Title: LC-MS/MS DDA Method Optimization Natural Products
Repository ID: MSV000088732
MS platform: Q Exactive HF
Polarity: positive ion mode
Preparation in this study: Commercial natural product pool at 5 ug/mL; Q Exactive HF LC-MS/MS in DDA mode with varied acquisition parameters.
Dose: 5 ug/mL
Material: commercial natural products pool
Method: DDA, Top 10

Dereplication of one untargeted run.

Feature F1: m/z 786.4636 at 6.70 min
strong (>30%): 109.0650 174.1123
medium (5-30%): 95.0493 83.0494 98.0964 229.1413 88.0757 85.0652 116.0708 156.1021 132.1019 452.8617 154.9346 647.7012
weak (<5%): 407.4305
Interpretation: [M+H]+ of C40H67NO14. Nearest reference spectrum Turimycin H-5, COC1C(O)CC(=O)OC(C)CC=CC=CC(O)C(C)CC(CC=O)C1OC1OC(C)C(OC2CC(C)(O)C(OC(=O)CC(C)C)C(C)O2)C(N(C)C)C1O; the fit is partial, so an isomer is as likely.
Peaks: 83.0494 = C5H7O+; 85.0652 = C5H9O+; 88.0757 = C4H10NO+; 98.0964 = C6H12N+; 109.0650 = C7H9O+; 116.0708 = C5H10NO2+; 132.1019 = C6H14NO2+; 156.1021 = C8H14NO2+; 174.1123 = C8H16NO3+

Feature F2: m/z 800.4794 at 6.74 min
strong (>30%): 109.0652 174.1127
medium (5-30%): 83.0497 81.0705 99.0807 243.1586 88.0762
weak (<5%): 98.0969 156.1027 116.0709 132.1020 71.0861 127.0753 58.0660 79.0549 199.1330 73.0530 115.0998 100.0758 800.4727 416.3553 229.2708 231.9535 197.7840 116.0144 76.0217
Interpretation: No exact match. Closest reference: Turimycin H-5, COC1C(O)CC(=O)OC(C)CC=CC=CC(O)C(C)CC(CC=O)C1OC1OC(C)C(OC2CC(C)(O)C(OC(=O)CC(C)C)C(C)O2)C(N(C)C)C1O ([M+H]+ 786.4634), shifted by +14.0157 (+CH2). That gives C41H69NO14 ([M+H]+). Reads as one more CH2 (methylated form or homolog).
Peaks: 58.0660 = C3H8N+; 71.0861 = C5H11+; 79.0549 = C6H7+; 81.0705 = C6H9+; 83.0497 = C5H7O+; 88.0762 = C4H10NO+; 98.0969 = C6H12N+; 99.0807 = C6H11O+; 100.0758 = C5H10NO+; 109.0652 = C7H9O+; 116.0709 = C5H10NO2+; 127.0753 = C7H11O2+; 132.1020 = C6H14NO2+; 156.1027 = C8H14NO2+; 174.1127 = C8H16NO3+; 199.1330 = C11H19O3+; 243.1586 = C13H23O4+; 800.4727 = C41H70NO14+ precursor

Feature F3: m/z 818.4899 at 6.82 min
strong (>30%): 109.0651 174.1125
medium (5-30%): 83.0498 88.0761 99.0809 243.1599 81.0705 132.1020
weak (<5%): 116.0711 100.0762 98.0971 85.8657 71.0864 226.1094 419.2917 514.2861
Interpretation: Composition C41H72NO15+; not identified further. (p = 0.99).
Peaks: 81.0705 = C6H9+; 83.0498 = C5H7O+; 88.0761 = C4H10NO+; 99.0809 = C6H11O+; 109.0651 = C7H9O+; 116.0711 = C5H10NO2+; 132.1020 = C6H14NO2+; 174.1125 = C8H16NO3+; 243.1599 = C13H23O4+

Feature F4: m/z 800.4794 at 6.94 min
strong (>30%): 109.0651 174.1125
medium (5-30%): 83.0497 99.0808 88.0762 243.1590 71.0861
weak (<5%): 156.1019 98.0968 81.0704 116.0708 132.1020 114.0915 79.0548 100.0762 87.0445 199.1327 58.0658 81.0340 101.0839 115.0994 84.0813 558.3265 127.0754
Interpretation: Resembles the [M+H]+ spectrum of Turimycin H-5 (COC1C(O)CC(=O)OC(C)CC=CC=CC(O)C(C)CC(CC=O)C1OC1OC(C)C(OC2CC(C)(O)C(OC(=O)CC(C)C)C(C)O2)C(N(C)C)C1O, m/z 786.4634); the precursor differs by +CH2. Likely C41H69NO14, observed as [M+H]+. Reads as one more CH2 (methylated form or homolog).
Peaks: 58.0658 = C3H8N+; 71.0861 = C5H11+; 79.0548 = C6H7+; 81.0340 = C5H5O+; 81.0704 = C6H9+; 83.0497 = C5H7O+; 84.0813 = C5H10N+; 87.0445 = C4H7O2+; 88.0762 = C4H10NO+; 98.0968 = C6H12N+; 99.0808 = C6H11O+; 100.0762 = C5H10NO+; 109.0651 = C7H9O+; 114.0915 = C6H12NO+; 116.0708 = C5H10NO2+; 127.0754 = C7H11O2+; 132.1020 = C6H14NO2+; 156.1019 = C8H14NO2+; 174.1125 = C8H16NO3+; 199.1327 = C11H19O3+; 243.1590 = C13H23O4+; 558.3265 = C28H48NO10+

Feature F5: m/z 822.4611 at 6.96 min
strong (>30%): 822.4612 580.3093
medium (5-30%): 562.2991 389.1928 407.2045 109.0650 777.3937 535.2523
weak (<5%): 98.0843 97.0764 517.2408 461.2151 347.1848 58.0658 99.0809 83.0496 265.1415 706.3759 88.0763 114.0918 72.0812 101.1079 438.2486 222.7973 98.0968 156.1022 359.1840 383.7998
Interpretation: C41H69NNaO14+; most likely C41H69NO14 as [M+Na]+. No structure assigned. (p = 0.98).
Ranked candidates for C41H69NO14 [M+Na]+: Leucomycin A13, CCCCCC(=O)OC1C(C)OC(OC2C(C)OC(OC3C(CC=O)CC(C)C(O)C=CC=CCC(C)OC(=O)CC(O)C3OC)C(O)C2N(C)C)CC1(C)O, p=43%; COC1C(O)CC(=O)OC(C)CC=CC=CC(O)C(C)CC(CC=O)C1OC1OC(C)C(OC2CC(C)(O)C(OC(=O)CCC(C)C)C(C)O2)C(N(C)C)C1O, p=7%; CCCCCC(=O)OC1(C)CC(OC2C(C)OC(OC3C(CC=O)CC(C)C(O)C=CC=CCC(C)OC(=O)CC(O)C3OC)C(O)C2N(C)C)OC(C)C1O, p=5%; other, p=45%
Peaks: 58.0658 = C3H8N+; 72.0812 = C4H10N+; 83.0496 = C5H7O+; 88.0763 = C4H10NO+; 98.0968 = C6H12N+; 99.0809 = C6H11O+; 109.0650 = C7H9O+; 114.0918 = C6H12NO+; 156.1022 = C8H14NO2+; 265.1415 = C13H22NaO4+; 347.1848 = C20H27O5+; 359.1840 = C19H28NaO5+; 389.1928 = C20H30NaO6+; 407.2045 = C20H32NaO7+; 438.2486 = C23H36NO7+; 461.2151 = C23H34NaO8+; 517.2408 = C26H38NaO9+; 535.2523 = C26H40NaO10+; 562.2991 = C28H45NNaO9+; 580.3093 = C28H47NNaO10+; 706.3759 = C35H57NNaO12+; 822.4612 = C41H69NNaO14+ precursor

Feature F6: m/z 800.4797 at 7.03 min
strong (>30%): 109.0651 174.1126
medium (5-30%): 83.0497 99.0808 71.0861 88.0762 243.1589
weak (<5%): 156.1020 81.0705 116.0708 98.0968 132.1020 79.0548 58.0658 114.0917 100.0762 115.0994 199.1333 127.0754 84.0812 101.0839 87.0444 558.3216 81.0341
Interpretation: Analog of Turimycin H-5 (COC1C(O)CC(=O)OC(C)CC=CC=CC(O)C(C)CC(CC=O)C1OC1OC(C)C(OC2CC(C)(O)C(OC(=O)CC(C)C)C(C)O2)C(N(C)C)C1O); mass difference +14.0157, +CH2. That gives C41H69NO14 ([M+H]+). Likely change: one more CH2 (methylated form or homolog).
Peaks: 58.0658 = C3H8N+; 71.0861 = C5H11+; 79.0548 = C6H7+; 81.0341 = C5H5O+; 81.0705 = C6H9+; 83.0497 = C5H7O+; 84.0812 = C5H10N+; 87.0444 = C4H7O2+; 88.0762 = C4H10NO+; 98.0968 = C6H12N+; 99.0808 = C6H11O+; 100.0762 = C5H10NO+; 109.0651 = C7H9O+; 114.0917 = C6H12NO+; 116.0708 = C5H10NO2+; 127.0754 = C7H11O2+; 132.1020 = C6H14NO2+; 156.1020 = C8H14NO2+; 174.1126 = C8H16NO3+; 199.1333 = C11H19O3+; 243.1589 = C13H23O4+

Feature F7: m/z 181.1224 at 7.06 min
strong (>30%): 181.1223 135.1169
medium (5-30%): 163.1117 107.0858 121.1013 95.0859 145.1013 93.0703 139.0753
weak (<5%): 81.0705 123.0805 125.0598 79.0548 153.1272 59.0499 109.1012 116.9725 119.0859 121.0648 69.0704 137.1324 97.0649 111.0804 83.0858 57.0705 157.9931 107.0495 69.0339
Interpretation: C11H16O2, seen as [M+H]+. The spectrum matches Dihydroactinidiolide, C1(C)(C)CCCC2(C)OC(=O)C=C12 (MSI level 2). Stereochemistry is not determined.
Peaks: 57.0705 = C4H9+; 59.0499 = C3H7O+; 69.0339 = C4H5O+; 69.0704 = C5H9+; 79.0548 = C6H7+; 81.0705 = C6H9+; 83.0858 = C6H11+; 93.0703 = C7H9+; 95.0859 = C7H11+; 97.0649 = C6H9O+; 107.0495 = C7H7O+; 107.0858 = C8H11+; 109.1012 = C8H13+; 119.0859 = C9H11+; 121.0648 = C8H9O+; 121.1013 = C9H13+; 123.0805 = C8H11O+; 125.0598 = C7H9O2+; 135.1169 = C10H15+; 137.1324 = C10H17+; 139.0753 = C8H11O2+; 145.1013 = C11H13+; 153.1272 = C10H17O+; 163.1117 = C11H15O+; 181.1223 = C11H17O2+ precursor

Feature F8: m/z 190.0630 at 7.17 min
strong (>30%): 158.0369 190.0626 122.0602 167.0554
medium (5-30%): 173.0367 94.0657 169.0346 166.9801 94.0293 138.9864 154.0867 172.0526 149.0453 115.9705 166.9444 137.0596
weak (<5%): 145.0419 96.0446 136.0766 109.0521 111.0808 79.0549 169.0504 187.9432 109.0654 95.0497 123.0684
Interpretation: Composition C8H13ClNO2+; not identified further. (p = 0.98).
Peaks: 79.0549 = C6H7+; 94.0293 = C5H4NO+; 94.0657 = C6H8N+; 96.0446 = C5H6NO+; 111.0808 = C7H11O+; 122.0602 = C7H8NO+; 136.0766 = C8H10NO+; 145.0419 = C7H10ClO+; 154.0867 = C8H12NO2+; 158.0369 = C7H9ClNO+; 172.0526 = C8H11ClNO+; 173.0367 = C8H10ClO2+; 190.0626 = C8H13ClNO2+ precursor

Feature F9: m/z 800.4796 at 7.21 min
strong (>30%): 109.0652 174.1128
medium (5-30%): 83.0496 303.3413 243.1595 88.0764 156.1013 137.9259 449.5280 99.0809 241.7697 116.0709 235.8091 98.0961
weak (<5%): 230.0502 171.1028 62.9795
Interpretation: C41H70NO14+; most likely C41H69NO14 as [M+H]+. No structure assigned. (p = 0.96).
Ranked candidates for C41H69NO14 [M+H]+: Leucomycin A13, CCCCCC(=O)OC1C(C)OC(OC2C(C)OC(OC3C(CC=O)CC(C)C(O)C=CC=CCC(C)OC(=O)CC(O)C3OC)C(O)C2N(C)C)CC1(C)O, p=30%; COC1C(O)CC(=O)OC(C)CC=CC=CC(O)C(C)CC(CC=O)C1OC1OC(C)C(OC2CC(C)(O)C(OC(=O)CCC(C)C)C(C)O2)C(N(C)C)C1O, p=14%; CCC1CC=CC=CC(O)C(C)CC(CC=O)C(OC2OC(C)C(OC3CC(C)(O)C(OC(=O)CC(C)C)C(C)O3)C(N(C)C)C2O)C(OC)C(O)CC(=O)O1, p=5%; other, p=51%
Peaks: 83.0496 = C5H7O+; 88.0764 = C4H10NO+; 98.0961 = C6H12N+; 99.0809 = C6H11O+; 109.0652 = C7H9O+; 116.0709 = C5H10NO2+; 156.1013 = C8H14NO2+; 174.1128 = C8H16NO3+; 230.0502 = C5H12NO9+; 243.1595 = C13H23O4+

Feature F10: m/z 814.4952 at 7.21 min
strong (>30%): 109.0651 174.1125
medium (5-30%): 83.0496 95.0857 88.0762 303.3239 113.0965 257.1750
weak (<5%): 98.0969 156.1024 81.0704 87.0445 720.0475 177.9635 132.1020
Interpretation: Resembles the [M+H]+ spectrum of Turimycin H-5 (COC1C(O)CC(=O)OC(C)CC=CC=CC(O)C(C)CC(CC=O)C1OC1OC(C)C(OC2CC(C)(O)C(OC(=O)CC(C)C)C(C)O2)C(N(C)C)C1O, m/z 786.4634); the precursor differs by +C2H4. Formula C42H71NO14, [M+H]+. The formula is firmer than the structure.
Peaks: 81.0704 = C6H9+; 83.0496 = C5H7O+; 87.0445 = C4H7O2+; 88.0762 = C4H10NO+; 98.0969 = C6H12N+; 109.0651 = C7H9O+; 113.0965 = C7H13O+; 132.1020 = C6H14NO2+; 156.1024 = C8H14NO2+; 174.1125 = C8H16NO3+; 257.1750 = C14H25O4+

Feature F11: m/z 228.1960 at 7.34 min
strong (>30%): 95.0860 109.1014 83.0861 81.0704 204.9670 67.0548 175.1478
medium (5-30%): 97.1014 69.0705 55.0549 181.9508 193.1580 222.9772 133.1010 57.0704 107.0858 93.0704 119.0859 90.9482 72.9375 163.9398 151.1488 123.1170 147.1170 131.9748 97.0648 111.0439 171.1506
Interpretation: Composition C13H26NO2+; not identified further. (p = 1.00).
Peaks: 55.0549 = C4H7+; 57.0704 = C4H9+; 67.0548 = C5H7+; 69.0705 = C5H9+; 81.0704 = C6H9+; 83.0861 = C6H11+; 93.0704 = C7H9+; 95.0860 = C7H11+; 97.0648 = C6H9O+; 97.1014 = C7H13+; 107.0858 = C8H11+; 109.1014 = C8H13+; 111.0439 = C6H7O2+; 119.0859 = C9H11+; 123.1170 = C9H15+; 133.1010 = C10H13+; 147.1170 = C11H15+; 151.1488 = C11H19+; 175.1478 = C13H19+; 193.1580 = C13H21O+

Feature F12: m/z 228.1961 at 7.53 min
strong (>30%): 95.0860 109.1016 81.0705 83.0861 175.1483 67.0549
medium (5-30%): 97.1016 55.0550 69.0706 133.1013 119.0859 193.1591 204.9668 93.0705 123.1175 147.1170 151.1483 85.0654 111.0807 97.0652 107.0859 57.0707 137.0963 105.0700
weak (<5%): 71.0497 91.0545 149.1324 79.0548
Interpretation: Composition C13H26NO2+; not identified further. (p = 1.00).
Peaks: 55.0550 = C4H7+; 57.0707 = C4H9+; 67.0549 = C5H7+; 69.0706 = C5H9+; 71.0497 = C4H7O+; 81.0705 = C6H9+; 83.0861 = C6H11+; 85.0654 = C5H9O+; 91.0545 = C7H7+; 93.0705 = C7H9+; 95.0860 = C7H11+; 97.0652 = C6H9O+; 97.1016 = C7H13+; 105.0700 = C8H9+; 107.0859 = C8H11+; 109.1016 = C8H13+; 111.0807 = C7H11O+; 119.0859 = C9H11+; 123.1175 = C9H15+; 133.1013 = C10H13+; 147.1170 = C11H15+; 151.1483 = C11H19+; 175.1483 = C13H19+; 193.1591 = C13H21O+

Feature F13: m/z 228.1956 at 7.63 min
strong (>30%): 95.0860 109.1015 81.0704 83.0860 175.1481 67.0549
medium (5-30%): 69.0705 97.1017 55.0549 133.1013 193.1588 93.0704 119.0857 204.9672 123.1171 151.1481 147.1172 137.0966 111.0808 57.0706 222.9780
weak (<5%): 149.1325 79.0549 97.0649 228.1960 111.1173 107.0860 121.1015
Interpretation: Composition C13H26NO2+; not identified further. (p = 1.00).
Peaks: 55.0549 = C4H7+; 57.0706 = C4H9+; 67.0549 = C5H7+; 69.0705 = C5H9+; 79.0549 = C6H7+; 81.0704 = C6H9+; 83.0860 = C6H11+; 93.0704 = C7H9+; 95.0860 = C7H11+; 97.0649 = C6H9O+; 97.1017 = C7H13+; 107.0860 = C8H11+; 109.1015 = C8H13+; 111.0808 = C7H11O+; 111.1173 = C8H15+; 119.0857 = C9H11+; 121.1015 = C9H13+; 123.1171 = C9H15+; 133.1013 = C10H13+; 147.1172 = C11H15+; 149.1325 = C11H17+; 151.1481 = C11H19+; 175.1481 = C13H19+; 193.1588 = C13H21O+; 228.1960 = C13H26NO2+ precursor

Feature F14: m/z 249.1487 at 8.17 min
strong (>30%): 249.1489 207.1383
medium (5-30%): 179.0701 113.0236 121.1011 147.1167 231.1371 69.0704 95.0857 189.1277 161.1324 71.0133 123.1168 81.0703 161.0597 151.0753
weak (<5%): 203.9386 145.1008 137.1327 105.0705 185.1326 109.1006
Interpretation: Composition C15H21O3+; not identified further. (p = 1.00).
Peaks: 69.0704 = C5H9+; 71.0133 = C3H3O2+; 81.0703 = C6H9+; 95.0857 = C7H11+; 105.0705 = C8H9+; 109.1006 = C8H13+; 113.0236 = C5H5O3+; 121.1011 = C9H13+; 123.1168 = C9H15+; 137.1327 = C10H17+; 145.1008 = C11H13+; 147.1167 = C11H15+; 151.0753 = C9H11O2+; 161.0597 = C10H9O2+; 161.1324 = C12H17+; 179.0701 = C10H11O3+; 185.1326 = C14H17+; 189.1277 = C13H17O+; 207.1383 = C13H19O2+; 249.1489 = C15H21O3+ precursor

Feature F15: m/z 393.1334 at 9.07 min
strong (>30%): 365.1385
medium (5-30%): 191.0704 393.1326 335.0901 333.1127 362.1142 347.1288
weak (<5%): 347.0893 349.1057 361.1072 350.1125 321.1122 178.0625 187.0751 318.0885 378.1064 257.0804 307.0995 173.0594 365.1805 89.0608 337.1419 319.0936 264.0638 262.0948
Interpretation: Composition C23H21O6+; not identified further. (p = 1.00).
Peaks: 191.0704 = C11H11O3+; 333.1127 = C21H17O4+; 347.1288 = C22H19O4+; 365.1385 = C22H21O5+; 393.1326 = C23H21O6+ precursor

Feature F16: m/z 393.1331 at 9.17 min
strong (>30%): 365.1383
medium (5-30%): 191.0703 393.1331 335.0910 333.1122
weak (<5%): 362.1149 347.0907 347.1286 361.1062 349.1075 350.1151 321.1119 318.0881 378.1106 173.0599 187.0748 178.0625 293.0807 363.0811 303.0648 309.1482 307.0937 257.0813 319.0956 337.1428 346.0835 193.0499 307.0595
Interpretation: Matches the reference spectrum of Tephrosin. Formula C23H22O7, ion [M+H-H2O]+, structure COc1cc2c(cc1OC)C1(O)C(=O)c3ccc4c(c3OC1CO2)C=CC(C)(C)O4. The spectrum does not separate it from [IIN-based: Match] (C=C(C)C1Cc2c(ccc3c2OC2COc4cc(OC)c(OC)cc4C2(O)C3=O)O1).
Peaks: 173.0599 = C11H9O2+; 187.0748 = C12H11O2+; 191.0703 = C11H11O3+; 257.0813 = C15H13O4+; 293.0807 = C18H13O4+; 303.0648 = C19H11O4+; 307.0595 = C18H11O5+; 321.1119 = C20H17O4+; 333.1122 = C21H17O4+; 335.0910 = C20H15O5+; 347.0907 = C21H15O5+; 347.1286 = C22H19O4+; 349.1075 = C21H17O5+; 365.1383 = C22H21O5+; 393.1331 = C23H21O6+ precursor

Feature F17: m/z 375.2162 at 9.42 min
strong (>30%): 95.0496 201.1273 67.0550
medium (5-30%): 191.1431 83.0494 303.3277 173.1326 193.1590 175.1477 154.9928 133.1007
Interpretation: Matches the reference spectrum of Forskolin. Formula C22H34O7, ion [M+H-2H2O]+, structure C=CC1(C)CC(=O)C2(O)C(C)(O1)C(OC(C)=O)C(O)C1C(C)(C)CCC(O)C12C. Could also be Isoforskolin (C=CC1(C)CC(=O)C2(O)C(C)(O1)C(O)C(OC(C)=O)C1C(C)(C)CCC(O)C12C).
Peaks: 67.0550 = C5H7+; 83.0494 = C5H7O+; 95.0496 = C6H7O+; 133.1007 = C10H13+; 173.1326 = C13H17+; 175.1477 = C13H19+; 191.1431 = C13H19O+; 201.1273 = C14H17O+

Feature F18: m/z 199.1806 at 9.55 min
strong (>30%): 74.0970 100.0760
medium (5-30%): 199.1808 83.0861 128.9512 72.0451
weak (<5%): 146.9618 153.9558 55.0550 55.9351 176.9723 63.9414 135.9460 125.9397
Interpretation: C11H23N2O+; most likely C11H22N2O as [M+H]+. No structure assigned. Class: Organic carbonic acids and derivatives. (p = 0.95).
Ranked candidates for C11H22N2O [M+H]+: 3-cyclohexyl-1,1-diethylurea, CCN(CC)C(=O)NC1CCCCC1, p=20%; other, p=80%
Peaks: 72.0451 = C3H6NO+; 74.0970 = C4H12N+; 83.0861 = C6H11+; 100.0760 = C5H10NO+; 199.1808 = C11H23N2O+ precursor

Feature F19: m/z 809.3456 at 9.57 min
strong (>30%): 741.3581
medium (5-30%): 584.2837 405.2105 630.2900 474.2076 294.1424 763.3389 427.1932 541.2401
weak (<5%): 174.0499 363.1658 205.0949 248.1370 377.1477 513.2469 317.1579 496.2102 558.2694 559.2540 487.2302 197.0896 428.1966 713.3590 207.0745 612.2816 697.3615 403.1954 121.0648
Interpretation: No annotation.

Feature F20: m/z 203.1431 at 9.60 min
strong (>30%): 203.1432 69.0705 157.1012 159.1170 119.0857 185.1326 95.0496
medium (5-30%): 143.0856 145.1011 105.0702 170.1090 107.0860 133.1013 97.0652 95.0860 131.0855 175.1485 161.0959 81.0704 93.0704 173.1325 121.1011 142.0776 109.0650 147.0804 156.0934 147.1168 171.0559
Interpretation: Composition C14H19O+; not identified further. (p = 1.00).
Peaks: 69.0705 = C5H9+; 81.0704 = C6H9+; 93.0704 = C7H9+; 95.0496 = C6H7O+; 95.0860 = C7H11+; 97.0652 = C6H9O+; 105.0702 = C8H9+; 107.0860 = C8H11+; 109.0650 = C7H9O+; 119.0857 = C9H11+; 121.1011 = C9H13+; 131.0855 = C10H11+; 133.1013 = C10H13+; 142.0776 = C11H10+•; 143.0856 = C11H11+; 145.1011 = C11H13+; 147.0804 = C10H11O+; 147.1168 = C11H15+; 156.0934 = C12H12+•; 157.1012 = C12H13+; 159.1170 = C12H15+; 161.0959 = C11H13O+; 170.1090 = C13H14+•; 173.1325 = C13H17+; 175.1485 = C13H19+; 185.1326 = C14H17+; 203.1432 = C14H19O+ precursor

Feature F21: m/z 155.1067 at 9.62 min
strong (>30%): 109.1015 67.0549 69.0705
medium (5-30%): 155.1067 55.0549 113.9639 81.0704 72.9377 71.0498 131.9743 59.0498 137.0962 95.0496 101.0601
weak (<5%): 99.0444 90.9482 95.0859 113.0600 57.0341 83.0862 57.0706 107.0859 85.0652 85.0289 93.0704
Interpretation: Composition C9H15O2+; not identified further. (p = 1.00).
Peaks: 55.0549 = C4H7+; 59.0498 = C3H7O+; 67.0549 = C5H7+; 69.0705 = C5H9+; 71.0498 = C4H7O+; 81.0704 = C6H9+; 95.0496 = C6H7O+; 99.0444 = C5H7O2+; 101.0601 = C5H9O2+; 109.1015 = C8H13+; 137.0962 = C9H13O+; 155.1067 = C9H15O2+ precursor

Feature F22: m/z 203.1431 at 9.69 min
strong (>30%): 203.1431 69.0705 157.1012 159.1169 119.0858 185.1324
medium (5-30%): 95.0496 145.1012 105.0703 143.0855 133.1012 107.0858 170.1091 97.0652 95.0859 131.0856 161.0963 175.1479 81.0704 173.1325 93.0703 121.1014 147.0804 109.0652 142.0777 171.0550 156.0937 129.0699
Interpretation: Composition C14H19O+; not identified further. (p = 1.00).
Peaks: 69.0705 = C5H9+; 81.0704 = C6H9+; 93.0703 = C7H9+; 95.0496 = C6H7O+; 95.0859 = C7H11+; 97.0652 = C6H9O+; 105.0703 = C8H9+; 107.0858 = C8H11+; 109.0652 = C7H9O+; 119.0858 = C9H11+; 121.1014 = C9H13+; 129.0699 = C10H9+; 131.0856 = C10H11+; 133.1012 = C10H13+; 142.0777 = C11H10+•; 143.0855 = C11H11+; 145.1012 = C11H13+; 147.0804 = C10H11O+; 156.0937 = C12H12+•; 157.1012 = C12H13+; 159.1169 = C12H15+; 161.0963 = C11H13O+; 170.1091 = C13H14+•; 173.1325 = C13H17+; 175.1479 = C13H19+; 185.1324 = C14H17+; 203.1431 = C14H19O+ precursor
